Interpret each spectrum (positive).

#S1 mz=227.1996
m/z 79.0541, intensità 38 [C6H7+ (C8H20O2 lost)]
m/z 81.0697, intensità 204 [C6H9+ (C8H18O2 lost)]
m/z 83.0853, intensità 108 [C6H11+ (C8H16O2 lost)]
m/z 85.0645, intensità 30 [C5H9O+ (C9H18O lost)]
m/z 90.9763, intensità 76
m/z 93.0695, intensità 106 [C7H9+ (C7H18O2 lost)]
m/z 95.0851, intensità 409 [C7H11+ (C7H16O2 lost)]
m/z 97.1008, intensità 57 [C7H13+ (C7H14O2 lost)]
m/z 107.0851, intensità 101 [C8H11+ (C6H16O2 lost)]
m/z 109.1008, intensità 375 [C8H13+ (C6H14O2 lost)]
m/z 113.0955, intensità 30 [C7H13O+ (C7H14O lost)]
m/z 121.1007, intensità 111 [C9H13+ (C5H14O2 lost)]
m/z 123.1163, intensità 44 [C9H15+ (C5H12O2 lost)]
m/z 135.1162, intensità 200
m/z 149.1320, intensità 100 [C11H17+ (C3H10O2 lost)]
m/z 151.1473, intensità 22 [C11H19+ (C3H8O2 lost)]
m/z 191.1785, intensità 77 [C14H23+ (2 H2O lost)]
m/z 227.1997, intensità 999 [C14H27O2+ (precursor)]
ID: Ion C14H27O2+, likely [M+H]+ of C14H26O2; structure open. It comes off at 9.9 min.

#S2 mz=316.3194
m/z 85.1009, intensità 19 [C6H13+]
m/z 88.0754, intensità 149
m/z 106.0858, intensità 240
m/z 255.2306, intensità 19
m/z 298.3086, intensità 11 [C19H40NO+ (H2O lost)]
m/z 316.3195, intensità 999 [C19H42NO2+ (precursor)]
ID: Composition C19H42NO2+; not identified further. It comes off at 10.0 min.

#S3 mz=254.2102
m/z 81.0697, intensità 139 [C6H9+ (C9H19NO2 lost)]
m/z 83.0852, intensità 68 [C6H11+ (C9H17NO2 lost)]
m/z 95.0851, intensità 235 [C7H11+ (C8H17NO2 lost)]
m/z 97.1006, intensità 59 [C7H13+ (C8H15NO2 lost)]
m/z 107.0849, intensità 63 [C8H11+ (C7H17NO2 lost)]
m/z 109.1009, intensità 197 [C8H13+ (C7H15NO2 lost)]
m/z 121.1006, intensità 138 [C9H13+ (C6H15NO2 lost)]
m/z 124.1114, intensità 70 [C8H14N+ (C7H14O2 lost)]
m/z 135.1160, intensità 161 [C10H15+ (C5H13NO2 lost)]
m/z 138.1274, intensità 114 [C9H16N+ (C6H12O2 lost)]
m/z 149.1324, intensità 56 [C11H17+ (C4H11NO2 lost)]
m/z 152.1428, intensità 60 [C10H18N+ (C5H10O2 lost)]
m/z 166.1588, intensità 50 [C11H20N+ (C4H8O2 lost)]
m/z 191.1788, intensità 169 [C14H23+ (CH5NO2 lost)]
m/z 208.2056, intensità 410 [C14H26N+ (CH2O2 lost)]
m/z 226.2161, intensità 61 [C14H28NO+ (CO lost)]
m/z 236.1994, intensità 53 [C15H26NO+ (H2O lost)]
m/z 254.2104, intensità 999 [C15H28NO2+ (precursor)]
ID: Composition C15H28NO2+; not identified further. It comes off at 10.0 min.

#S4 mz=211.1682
m/z 81.0696, intensità 60 [C6H9+ (C7H14O2 lost)]
m/z 83.0854, intensità 165 [C6H11+ (C7H12O2 lost)]
m/z 85.0281, intensità 124 [C4H5O2+ (C9H18 lost)]
m/z 91.0540, intensità 79 [C7H7+ (C6H16O2 lost)]
m/z 95.0853, intensità 71 [C7H11+ (C6H12O2 lost)]
m/z 97.0646, intensità 171 [C6H9O+ (C7H14O lost)]
m/z 97.1009, intensità 51 [C7H13+ (C6H10O2 lost)]
m/z 99.0436, intensità 951 [C5H7O2+ (C8H16 lost)]
m/z 101.0958, intensità 654 [C6H13O+ (C7H10O lost)]
m/z 109.1006, intensità 135 [C8H13+ (C5H10O2 lost)]
m/z 111.0800, intensità 915 [C7H11O+ (C6H12O lost)]
m/z 127.0748, intensità 137 [C7H11O2+ (C6H12 lost)]
m/z 128.9496, intensità 247
m/z 137.0953, intensità 77 [C9H13O+ (C4H10O lost)]
m/z 139.1119, intensità 66 [C9H15O+ (C4H8O lost)]
m/z 146.9610, intensità 160
m/z 193.1578, intensità 279 [C13H21O+ (H2O lost)]
m/z 211.1683, intensità 999 [C13H23O2+ (precursor)]
ID: Composition C13H23O2+; not identified further. It comes off at 10.1 min.

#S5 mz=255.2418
m/z 83.0852, intensità 22
m/z 100.0752, intensità 14
m/z 130.1583, intensità 999 [C8H20N+ (C7H11NO lost)]
m/z 156.1375, intensità 114 [C9H18NO+ (C6H13N lost)]
m/z 255.2416, intensità 408 [C15H31N2O+ (precursor)]
ID: Ion C15H31N2O+, likely [M+H]+ of C15H30N2O; structure open. It comes off at 10.2 min.
Ranked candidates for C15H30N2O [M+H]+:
  1,1-dibutyl-3-cyclohexylurea, CCCCN(CCCC)C(=O)NC1CCCCC1: 0.25
  3-cyclohexyl-1,1-bis(2-methylpropyl)urea, CC(C)CN(CC(C)C)C(=O)NC1CCCCC1: 0.17
  something else: 0.58

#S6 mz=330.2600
m/z 81.0698, intensità 97 [C6H9+]
m/z 83.0854, intensità 88 [C6H11+]
m/z 85.0646, intensità 438 [C5H9O+]
m/z 88.0754, intensità 70 [C4H10NO+]
m/z 95.0488, intensità 242 [C6H7O+]
m/z 95.0852, intensità 379 [C7H11+]
m/z 106.0859, intensità 46 [C4H12NO2+]
m/z 109.1008, intensità 256 [C8H13+]
m/z 113.0592, intensità 999 [C6H9O2+]
m/z 131.0698, intensità 882 [C6H11O3+ (C10H26NNaO lost)]
m/z 159.1013, intensità 60 [C8H15O3+ (C8H22NNaO lost)]
m/z 165.1629, intensità 40
m/z 183.1731, intensità 108
m/z 267.1943, intensità 43
m/z 281.2103, intensità 76
m/z 295.2256, intensità 81
m/z 312.3262, intensità 79
m/z 313.2358, intensità 136
ID: Composition C16H37NNaO4+; not identified further. This ion alone may not settle the call. It comes off at 10.4 min.

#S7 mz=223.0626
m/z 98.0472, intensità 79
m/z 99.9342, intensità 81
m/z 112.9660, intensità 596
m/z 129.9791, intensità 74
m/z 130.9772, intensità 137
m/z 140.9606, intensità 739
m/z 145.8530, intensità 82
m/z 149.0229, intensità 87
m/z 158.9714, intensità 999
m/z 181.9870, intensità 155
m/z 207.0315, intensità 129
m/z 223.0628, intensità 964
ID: No confident match or formula. It comes off at 10.5 min.

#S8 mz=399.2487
m/z 83.0854, intensità 186 [C6H11+]
m/z 91.9691, intensità 17
m/z 98.9839, intensità 124 [H4O4P+]
m/z 101.0957, intensità 276 [C6H13O+]
m/z 124.9998, intensità 40 [C2H6O4P+]
m/z 142.1221, intensità 22
m/z 143.0099, intensità 145 [C2H8O5P+]
m/z 199.0721, intensità 999 [C6H16O5P+]
m/z 291.3486, intensità 19
m/z 299.1605, intensità 369 [C12H28O6P+ (C6H12O lost)]
m/z 325.0928, intensità 20
m/z 369.1957, intensità 29
m/z 381.3144, intensità 85
m/z 399.2498, intensità 104 [C18H40O7P+ (precursor)]
ID: [M+H]+, C18H39O7P, CCCCOCCOP(=O)(OCCOCCCC)OCCOCCCC, Tri(butoxyethyl)phosphate [level 2]. It comes off at 10.5 min.

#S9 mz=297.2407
m/z 81.0697, intensità 305 [C6H9+]
m/z 83.0853, intensità 114 [C6H11+]
m/z 93.0696, intensità 81 [C7H9+]
m/z 95.0488, intensità 529 [C6H7O+]
m/z 95.0852, intensità 327 [C7H11+]
m/z 97.0643, intensità 104 [C6H9O+]
m/z 107.0851, intensità 102 [C8H11+ (C10H22O3 lost)]
m/z 109.0644, intensità 168 [C7H9O+ (C11H24O2 lost)]
m/z 109.1006, intensità 136 [C8H13+ (C10H20O3 lost)]
m/z 121.1009, intensità 279 [C9H13+ (C9H20O3 lost)]
m/z 135.1161, intensità 175 [C10H15+ (C8H18O3 lost)]
m/z 147.1163, intensità 70 [C11H15+ (C7H18O3 lost)]
m/z 155.1427, intensità 79 [C10H19O+ (C8H14O2 lost)]
m/z 161.1321, intensità 115 [C12H17+ (C6H16O3 lost)]
m/z 221.1894, intensità 362 [C15H25O+ (C3H8O2 lost)]
m/z 261.2201, intensità 244 [C18H29O+ (2 H2O lost)]
m/z 279.2303, intensità 999 [C18H31O2+ (H2O lost)]
m/z 297.2423, intensità 113 [C18H33O3+ (precursor)]
ID: Composition C18H33O3+; not identified further. It comes off at 10.5 min.
Ranked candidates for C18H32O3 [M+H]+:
  CCCCCCCCCCC(=O)CCC(=O)CCC(C)=O (in silico): 0.10
  octadecane-3,6,9-trione, CCCCCCCCCC(=O)CCC(=O)CCC(=O)CC: 0.03
  something else: 0.87

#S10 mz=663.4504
m/z 150.9256, intensità 23
m/z 327.0755, intensità 254
m/z 383.1386, intensità 390 [C22H24O4P+]
m/z 439.2014, intensità 594 [C26H32O4P+]
m/z 495.2639, intensità 999 [C30H40O4P+ (C12H24 lost)]
m/z 524.6407, intensità 28
m/z 551.3251, intensità 587 [C34H48O4P+ (C8H16 lost)]
m/z 603.6214, intensità 24
m/z 607.3900, intensità 304 [C38H56O4P+ (C4H8 lost)]
m/z 663.4491, intensità 57 [C42H64O4P+ (precursor)]
ID: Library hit: Tris(2,4-di-tert-butylphenyl)phosphate; C42H63O4P; [M+H]+; CC(C)(C)c1ccc(OP(=O)(Oc2ccc(C(C)(C)C)cc2C(C)(C)C)Oc2ccc(C(C)(C)C)cc2C(C)(C)C)c(C(C)(C)C)c1. A positional isomer or stereoisomer could give the same spectrum. It comes off at 10.6 min.

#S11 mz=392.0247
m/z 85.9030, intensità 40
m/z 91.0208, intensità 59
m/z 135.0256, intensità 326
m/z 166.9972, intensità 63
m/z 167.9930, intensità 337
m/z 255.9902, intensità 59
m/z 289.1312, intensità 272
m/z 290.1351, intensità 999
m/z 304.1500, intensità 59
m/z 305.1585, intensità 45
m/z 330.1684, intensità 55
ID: Unassigned. It comes off at 10.6 min.

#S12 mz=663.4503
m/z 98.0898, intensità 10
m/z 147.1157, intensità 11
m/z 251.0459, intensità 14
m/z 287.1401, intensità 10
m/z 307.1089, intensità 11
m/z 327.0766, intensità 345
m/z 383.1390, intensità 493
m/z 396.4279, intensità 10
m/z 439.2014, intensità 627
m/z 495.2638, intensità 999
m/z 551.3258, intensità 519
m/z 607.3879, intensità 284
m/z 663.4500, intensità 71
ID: Unknown. It comes off at 10.7 min.

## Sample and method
Source given for the study: environmental samples
Instrument: Q Exactive
This injection: setting: Amazon rain-forest soil; method: C18 reverse phase, positive mode, Q Exactive; material: soil dissolved organic matter; extract: solid phase extraction (PPL), methanol
Title: Soil DOM
MassIVE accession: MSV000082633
